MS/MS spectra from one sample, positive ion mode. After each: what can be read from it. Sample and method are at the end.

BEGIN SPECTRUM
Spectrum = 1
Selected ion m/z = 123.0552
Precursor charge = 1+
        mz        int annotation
   78.0332         14   C5H4N+
   80.0496         98   C5H6N+
   96.0457         15  C5H6NO+
  123.0554        100 C6H7N2O+ precursor
END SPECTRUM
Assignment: C6H6N2O, seen as [M+H]+; assigned to Nicotinamide, NC(=O)c1cccnc1. Class: Pyridines and derivatives. Estimated probability 0.90. It comes off at 0.2 min.
Chance of each structure for C6H6N2O [M+H]+: Nicotinamide, NC(=O)c1cccnc1: 90%; something else: 10%

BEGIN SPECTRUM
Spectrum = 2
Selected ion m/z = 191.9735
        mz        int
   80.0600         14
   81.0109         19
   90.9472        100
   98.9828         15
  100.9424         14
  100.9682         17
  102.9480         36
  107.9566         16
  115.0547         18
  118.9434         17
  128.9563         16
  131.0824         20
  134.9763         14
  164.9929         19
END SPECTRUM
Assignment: Not annotated. It comes off at 0.2 min.

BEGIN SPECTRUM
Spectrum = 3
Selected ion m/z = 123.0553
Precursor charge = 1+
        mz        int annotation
   78.0338         18   C5H4N+
   80.0493         84   C5H6N+
   81.0540          5
   96.0447         15  C5H6NO+
  123.0550        100 C6H7N2O+ precursor
END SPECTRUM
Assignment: C6H6N2O, seen as [M+H]+; assigned to Nicotinamide, NC(=O)c1cccnc1. Estimated probability 0.91. It comes off at 0.3 min.
Chance of each structure for C6H6N2O [M+H]+: Nicotinamide, NC(=O)c1cccnc1: 91%; something else: 9%

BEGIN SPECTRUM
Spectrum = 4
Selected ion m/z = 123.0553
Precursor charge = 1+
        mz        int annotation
   78.0341         14   C5H4N+
   80.0494         77   C5H6N+
   81.0514          4
   96.0442         12  C5H6NO+
  123.0551        100 C6H7N2O+ precursor
END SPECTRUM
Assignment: C6H6N2O, seen as [M+H]+; assigned to Nicotinamide, NC(=O)c1cccnc1. Estimated probability 0.91. It comes off at 0.3 min.
Chance of each structure for C6H6N2O [M+H]+: Nicotinamide, NC(=O)c1cccnc1: 91%; something else: 9%

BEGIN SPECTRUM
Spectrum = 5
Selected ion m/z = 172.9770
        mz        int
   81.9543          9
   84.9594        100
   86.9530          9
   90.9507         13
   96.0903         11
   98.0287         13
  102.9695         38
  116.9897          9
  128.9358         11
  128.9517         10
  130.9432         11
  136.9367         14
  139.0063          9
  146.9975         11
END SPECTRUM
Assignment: No annotation. It comes off at 0.4 min.

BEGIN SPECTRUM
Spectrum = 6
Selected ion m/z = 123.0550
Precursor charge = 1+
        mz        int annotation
   78.0334         11   C5H4N+
   80.0491         67   C5H6N+
   81.0519          3
   96.0442         10  C5H6NO+
  106.0293          5  C6H4NO+
  123.0553        100 C6H7N2O+ precursor
END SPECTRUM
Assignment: C6H6N2O, seen as [M+H]+; assigned to Nicotinamide, NC(=O)c1cccnc1. Estimated probability 0.91. It comes off at 0.7 min.
Chance of each structure for C6H6N2O [M+H]+: Nicotinamide, NC(=O)c1cccnc1: 91%; something else: 9%

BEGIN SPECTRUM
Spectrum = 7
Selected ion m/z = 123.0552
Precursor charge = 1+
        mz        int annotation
   78.0334         14   C5H4N+
   80.0494         67   C5H6N+
   96.0443         15  C5H6NO+
  106.0280          3  C6H4NO+
  123.0547        100 C6H7N2O+ precursor
END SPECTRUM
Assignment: C6H6N2O, seen as [M+H]+; assigned to Nicotinamide, NC(=O)c1cccnc1. Estimated probability 0.91. It comes off at 0.7 min.
Chance of each structure for C6H6N2O [M+H]+: Nicotinamide, NC(=O)c1cccnc1: 91%; something else: 9%

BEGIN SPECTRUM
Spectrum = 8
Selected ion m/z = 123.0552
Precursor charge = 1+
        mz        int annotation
   78.0344         10   C5H4N+
   80.0495         62   C5H6N+
   96.0452         11  C5H6NO+
  106.0283          5  C6H4NO+
  123.0548        100 C6H7N2O+ precursor
END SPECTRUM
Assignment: C6H6N2O, seen as [M+H]+; assigned to Nicotinamide, NC(=O)c1cccnc1. Estimated probability 0.91. It comes off at 0.7 min.
Chance of each structure for C6H6N2O [M+H]+: Nicotinamide, NC(=O)c1cccnc1: 91%; something else: 9%

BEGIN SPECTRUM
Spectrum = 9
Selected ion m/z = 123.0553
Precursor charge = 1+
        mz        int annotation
   78.0337         15   C5H4N+
   80.0494         63   C5H6N+
   96.0445         15  C5H6NO+
  106.0281          3  C6H4NO+
  123.0550        100 C6H7N2O+ precursor
END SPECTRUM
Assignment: C6H6N2O, seen as [M+H]+; assigned to Nicotinamide, NC(=O)c1cccnc1. Estimated probability 0.91. It comes off at 0.8 min.
Chance of each structure for C6H6N2O [M+H]+: Nicotinamide, NC(=O)c1cccnc1: 91%; something else: 9%

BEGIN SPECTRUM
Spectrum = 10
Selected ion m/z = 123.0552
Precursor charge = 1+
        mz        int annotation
   78.0340         10   C5H4N+
   80.0493         62   C5H6N+
   96.0451          8  C5H6NO+
  123.0553        100 C6H7N2O+ precursor
END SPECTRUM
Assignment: C6H6N2O, seen as [M+H]+; assigned to Nicotinamide, NC(=O)c1cccnc1. Estimated probability 0.91. It comes off at 0.8 min.
Chance of each structure for C6H6N2O [M+H]+: Nicotinamide, NC(=O)c1cccnc1: 91%; something else: 9%

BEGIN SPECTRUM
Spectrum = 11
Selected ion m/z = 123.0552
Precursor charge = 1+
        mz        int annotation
   78.0339         18   C5H4N+
   80.0492         86   C5H6N+
   96.0452         15  C5H6NO+
  106.0286          5  C6H4NO+
  123.0552        100 C6H7N2O+ precursor
END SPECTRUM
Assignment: C6H6N2O, seen as [M+H]+; assigned to Nicotinamide, NC(=O)c1cccnc1. Estimated probability 0.91. It comes off at 0.8 min.
Chance of each structure for C6H6N2O [M+H]+: Nicotinamide, NC(=O)c1cccnc1: 91%; something else: 9%

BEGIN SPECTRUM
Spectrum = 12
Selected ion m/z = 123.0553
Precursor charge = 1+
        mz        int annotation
   78.0334         10   C5H4N+
   80.0495         68   C5H6N+
   96.0449         15  C5H6NO+
  106.0286          4  C6H4NO+
  123.0551        100 C6H7N2O+ precursor
END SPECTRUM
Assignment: C6H6N2O, seen as [M+H]+; assigned to Nicotinamide, NC(=O)c1cccnc1. Class: Pyridines and derivatives. Estimated probability 0.91. It comes off at 0.9 min.
Chance of each structure for C6H6N2O [M+H]+: Nicotinamide, NC(=O)c1cccnc1: 91%; something else: 9%

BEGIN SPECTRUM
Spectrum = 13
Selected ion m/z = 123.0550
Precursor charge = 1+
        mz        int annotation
   78.0338         12   C5H4N+
   80.0494         62   C5H6N+
   96.0435         15  C5H6NO+
  123.0550        100 C6H7N2O+ precursor
END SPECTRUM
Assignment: C6H6N2O, seen as [M+H]+; assigned to Nicotinamide, NC(=O)c1cccnc1. Estimated probability 0.90. It comes off at 0.9 min.
Chance of each structure for C6H6N2O [M+H]+: Nicotinamide, NC(=O)c1cccnc1: 90%; something else: 10%

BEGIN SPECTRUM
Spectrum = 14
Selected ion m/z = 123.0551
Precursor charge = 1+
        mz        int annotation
   78.0333          6   C5H4N+
   80.0493         66   C5H6N+
   96.0438         14  C5H6NO+
  123.0550        100 C6H7N2O+ precursor
END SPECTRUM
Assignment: C6H6N2O, seen as [M+H]+; assigned to Nicotinamide, NC(=O)c1cccnc1. Class: Pyridines and derivatives. Estimated probability 0.91. It comes off at 0.9 min.
Chance of each structure for C6H6N2O [M+H]+: Nicotinamide, NC(=O)c1cccnc1: 91%; something else: 9%

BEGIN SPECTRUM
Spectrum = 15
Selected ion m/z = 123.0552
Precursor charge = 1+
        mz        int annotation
   78.0339         15   C5H4N+
   80.0493         63   C5H6N+
   81.0508          3
   96.0449          9  C5H6NO+
  106.0291          3  C6H4NO+
  123.0554        100 C6H7N2O+ precursor
END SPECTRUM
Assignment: C6H6N2O, seen as [M+H]+; assigned to Nicotinamide, NC(=O)c1cccnc1. Estimated probability 0.91. It comes off at 0.9 min.
Chance of each structure for C6H6N2O [M+H]+: Nicotinamide, NC(=O)c1cccnc1: 91%; something else: 9%

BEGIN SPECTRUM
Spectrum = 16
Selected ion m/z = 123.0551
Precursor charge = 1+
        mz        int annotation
   78.0339          8   C5H4N+
   80.0491         52   C5H6N+
   81.0512          3
   96.0440         13  C5H6NO+
  106.0288          2  C6H4NO+
  123.0550        100 C6H7N2O+ precursor
END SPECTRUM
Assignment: C6H6N2O, seen as [M+H]+; assigned to Nicotinamide, NC(=O)c1cccnc1. Class: Pyridines and derivatives. Estimated probability 0.91. It comes off at 0.9 min.
Chance of each structure for C6H6N2O [M+H]+: Nicotinamide, NC(=O)c1cccnc1: 91%; something else: 9%

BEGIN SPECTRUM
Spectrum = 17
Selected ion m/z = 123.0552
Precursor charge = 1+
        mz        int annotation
   78.0338          6   C5H4N+
   80.0494         72   C5H6N+
   96.0444         11  C5H6NO+
  123.0550        100 C6H7N2O+ precursor
END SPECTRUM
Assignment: C6H6N2O, seen as [M+H]+; assigned to Nicotinamide, NC(=O)c1cccnc1. Class: Pyridines and derivatives. Estimated probability 0.91. It comes off at 0.9 min.
Chance of each structure for C6H6N2O [M+H]+: Nicotinamide, NC(=O)c1cccnc1: 91%; something else: 9%

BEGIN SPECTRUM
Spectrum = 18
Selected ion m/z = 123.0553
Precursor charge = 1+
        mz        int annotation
   78.0336         18   C5H4N+
   80.0492         54   C5H6N+
   96.0450         11  C5H6NO+
  106.0278          3  C6H4NO+
  123.0553        100 C6H7N2O+ precursor
END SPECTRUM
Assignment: C6H6N2O, seen as [M+H]+; assigned to Nicotinamide, NC(=O)c1cccnc1. Estimated probability 0.91. It comes off at 1.0 min.
Chance of each structure for C6H6N2O [M+H]+: Nicotinamide, NC(=O)c1cccnc1: 91%; something else: 9%

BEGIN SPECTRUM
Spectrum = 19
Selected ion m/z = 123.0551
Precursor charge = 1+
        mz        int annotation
   78.0344         12   C5H4N+
   80.0495         67   C5H6N+
   81.0552          3
   96.0430         13  C5H6NO+
  123.0549        100 C6H7N2O+ precursor
END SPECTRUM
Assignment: C6H6N2O, seen as [M+H]+; assigned to Nicotinamide, NC(=O)c1cccnc1. Estimated probability 0.91. It comes off at 1.2 min.
Chance of each structure for C6H6N2O [M+H]+: Nicotinamide, NC(=O)c1cccnc1: 91%; something else: 9%

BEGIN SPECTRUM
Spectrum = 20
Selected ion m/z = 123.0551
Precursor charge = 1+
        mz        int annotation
   78.0333         13   C5H4N+
   80.0493         82   C5H6N+
   96.0445         20  C5H6NO+
  106.0292          5  C6H4NO+
  123.0551        100 C6H7N2O+ precursor
END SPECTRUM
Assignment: C6H6N2O, seen as [M+H]+; assigned to Nicotinamide, NC(=O)c1cccnc1. Estimated probability 0.90. It comes off at 1.2 min.
Chance of each structure for C6H6N2O [M+H]+: Nicotinamide, NC(=O)c1cccnc1: 90%; something else: 10%

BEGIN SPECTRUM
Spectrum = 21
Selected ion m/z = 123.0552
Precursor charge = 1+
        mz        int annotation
   78.0333         10   C5H4N+
   80.0495         61   C5H6N+
   96.0439         15  C5H6NO+
  123.0548        100 C6H7N2O+ precursor
END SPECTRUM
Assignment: C6H6N2O, seen as [M+H]+; assigned to Nicotinamide, NC(=O)c1cccnc1. Estimated probability 0.91. It comes off at 1.2 min.
Chance of each structure for C6H6N2O [M+H]+: Nicotinamide, NC(=O)c1cccnc1: 91%; something else: 9%

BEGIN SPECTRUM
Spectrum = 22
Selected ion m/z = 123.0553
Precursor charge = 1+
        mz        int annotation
   78.0339         11   C5H4N+
   80.0497         64   C5H6N+
   96.0441          8  C5H6NO+
  123.0553        100 C6H7N2O+ precursor
END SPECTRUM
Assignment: C6H6N2O, seen as [M+H]+; assigned to Nicotinamide, NC(=O)c1cccnc1. Class: Pyridines and derivatives. Estimated probability 0.91. It comes off at 1.3 min.
Chance of each structure for C6H6N2O [M+H]+: Nicotinamide, NC(=O)c1cccnc1: 91%; something else: 9%

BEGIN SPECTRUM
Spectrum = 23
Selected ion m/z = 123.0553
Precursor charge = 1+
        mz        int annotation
   78.0346         15   C5H4N+
   80.0490         70   C5H6N+
   96.0443         14  C5H6NO+
  106.0293          5  C6H4NO+
  123.0550        100 C6H7N2O+ precursor
END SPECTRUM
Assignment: C6H6N2O, seen as [M+H]+; assigned to Nicotinamide, NC(=O)c1cccnc1. Estimated probability 0.90. It comes off at 1.3 min.
Chance of each structure for C6H6N2O [M+H]+: Nicotinamide, NC(=O)c1cccnc1: 90%; something else: 10%

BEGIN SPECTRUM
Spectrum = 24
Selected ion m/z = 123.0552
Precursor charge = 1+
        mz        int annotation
   78.0338         13   C5H4N+
   80.0495         70   C5H6N+
   81.0523          3
   96.0438          9  C5H6NO+
  106.0273          3  C6H4NO+
  123.0555        100 C6H7N2O+ precursor
END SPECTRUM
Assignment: C6H6N2O, seen as [M+H]+; assigned to Nicotinamide, NC(=O)c1cccnc1. Class: Pyridines and derivatives. Estimated probability 0.91. It comes off at 1.3 min.
Chance of each structure for C6H6N2O [M+H]+: Nicotinamide, NC(=O)c1cccnc1: 91%; something else: 9%

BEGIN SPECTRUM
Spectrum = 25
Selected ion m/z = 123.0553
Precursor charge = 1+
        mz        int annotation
   78.0327          5   C5H4N+
   80.0494         46   C5H6N+
   96.0430         12  C5H6NO+
  106.0278          4  C6H4NO+
  123.0553        100 C6H7N2O+ precursor
END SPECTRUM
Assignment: C6H6N2O, seen as [M+H]+; assigned to Nicotinamide, NC(=O)c1cccnc1. Estimated probability 0.90. It comes off at 1.3 min.
Chance of each structure for C6H6N2O [M+H]+: Nicotinamide, NC(=O)c1cccnc1: 90%; something else: 10%

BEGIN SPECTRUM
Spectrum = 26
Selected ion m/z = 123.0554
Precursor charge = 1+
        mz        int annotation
   78.0344         13   C5H4N+
   80.0492         69   C5H6N+
   81.0512          3
   96.0442          7  C5H6NO+
  123.0552        100 C6H7N2O+ precursor
END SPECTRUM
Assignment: C6H6N2O, seen as [M+H]+; assigned to Nicotinamide, NC(=O)c1cccnc1. Estimated probability 0.91. It comes off at 1.4 min.
Chance of each structure for C6H6N2O [M+H]+: Nicotinamide, NC(=O)c1cccnc1: 91%; something else: 9%

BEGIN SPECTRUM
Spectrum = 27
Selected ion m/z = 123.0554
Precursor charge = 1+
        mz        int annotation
   78.0337         13   C5H4N+
   80.0493         69   C5H6N+
   96.0451          9  C5H6NO+
  106.0281          3  C6H4NO+
  123.0553        100 C6H7N2O+ precursor
END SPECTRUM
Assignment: C6H6N2O, seen as [M+H]+; assigned to Nicotinamide, NC(=O)c1cccnc1. Class: Pyridines and derivatives. Estimated probability 0.90. It comes off at 1.5 min.
Chance of each structure for C6H6N2O [M+H]+: Nicotinamide, NC(=O)c1cccnc1: 90%; something else: 10%

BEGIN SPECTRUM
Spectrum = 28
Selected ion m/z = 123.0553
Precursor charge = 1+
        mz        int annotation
   78.0337         17   C5H4N+
   80.0495         92   C5H6N+
   96.0438         15  C5H6NO+
  123.0553        100 C6H7N2O+ precursor
END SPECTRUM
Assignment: C6H6N2O, seen as [M+H]+; assigned to Nicotinamide, NC(=O)c1cccnc1. Class: Pyridines and derivatives. Estimated probability 0.91. It comes off at 1.5 min.
Chance of each structure for C6H6N2O [M+H]+: Nicotinamide, NC(=O)c1cccnc1: 91%; something else: 9%

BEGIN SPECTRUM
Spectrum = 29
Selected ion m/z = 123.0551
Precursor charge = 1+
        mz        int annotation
   78.0334         12   C5H4N+
   80.0494         53   C5H6N+
   81.0529          4
   96.0444         16  C5H6NO+
   97.0490          2
  105.0435          4  C6H5N2+
  123.0553        100 C6H7N2O+ precursor
END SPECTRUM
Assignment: C6H6N2O, seen as [M+H]+; assigned to Nicotinamide, NC(=O)c1cccnc1. Estimated probability 0.91. It comes off at 1.5 min.
Chance of each structure for C6H6N2O [M+H]+: Nicotinamide, NC(=O)c1cccnc1: 91%; something else: 9%

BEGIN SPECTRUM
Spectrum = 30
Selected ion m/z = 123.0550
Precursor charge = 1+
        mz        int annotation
   78.0336         11   C5H4N+
   80.0493         64   C5H6N+
   96.0448          8  C5H6NO+
  106.0285          3  C6H4NO+
  123.0548        100 C6H7N2O+ precursor
END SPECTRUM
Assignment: C6H6N2O, seen as [M+H]+; assigned to Nicotinamide, NC(=O)c1cccnc1. Estimated probability 0.91. It comes off at 1.5 min.
Chance of each structure for C6H6N2O [M+H]+: Nicotinamide, NC(=O)c1cccnc1: 91%; something else: 9%

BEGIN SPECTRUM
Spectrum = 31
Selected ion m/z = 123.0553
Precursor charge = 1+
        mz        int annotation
   78.0340         22   C5H4N+
   80.0492         79   C5H6N+
   81.0523          4
   96.0435         13  C5H6NO+
  106.0287          5  C6H4NO+
  123.0548        100 C6H7N2O+ precursor
END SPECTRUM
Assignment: C6H6N2O, seen as [M+H]+; assigned to Nicotinamide, NC(=O)c1cccnc1. Estimated probability 0.91. It comes off at 1.5 min.
Chance of each structure for C6H6N2O [M+H]+: Nicotinamide, NC(=O)c1cccnc1: 91%; something else: 9%

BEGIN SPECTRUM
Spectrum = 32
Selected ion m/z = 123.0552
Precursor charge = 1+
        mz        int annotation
   78.0337         10   C5H4N+
   80.0493         57   C5H6N+
   96.0437         11  C5H6NO+
  123.0553        100 C6H7N2O+ precursor
END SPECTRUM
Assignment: C6H6N2O, seen as [M+H]+; assigned to Nicotinamide, NC(=O)c1cccnc1. Estimated probability 0.91. It comes off at 1.6 min.
Chance of each structure for C6H6N2O [M+H]+: Nicotinamide, NC(=O)c1cccnc1: 91%; something else: 9%

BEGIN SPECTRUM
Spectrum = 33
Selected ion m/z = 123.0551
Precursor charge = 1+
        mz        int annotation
   78.0337          6   C5H4N+
   80.0495         74   C5H6N+
   96.0443         16  C5H6NO+
  106.0296          5  C6H4NO+
  123.0548        100 C6H7N2O+ precursor
END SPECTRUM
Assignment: C6H6N2O, seen as [M+H]+; assigned to Nicotinamide, NC(=O)c1cccnc1. Estimated probability 0.90. It comes off at 1.6 min.
Chance of each structure for C6H6N2O [M+H]+: Nicotinamide, NC(=O)c1cccnc1: 90%; something else: 10%

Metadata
Acquired on: maXis
Sample: run type: blank
Dataset: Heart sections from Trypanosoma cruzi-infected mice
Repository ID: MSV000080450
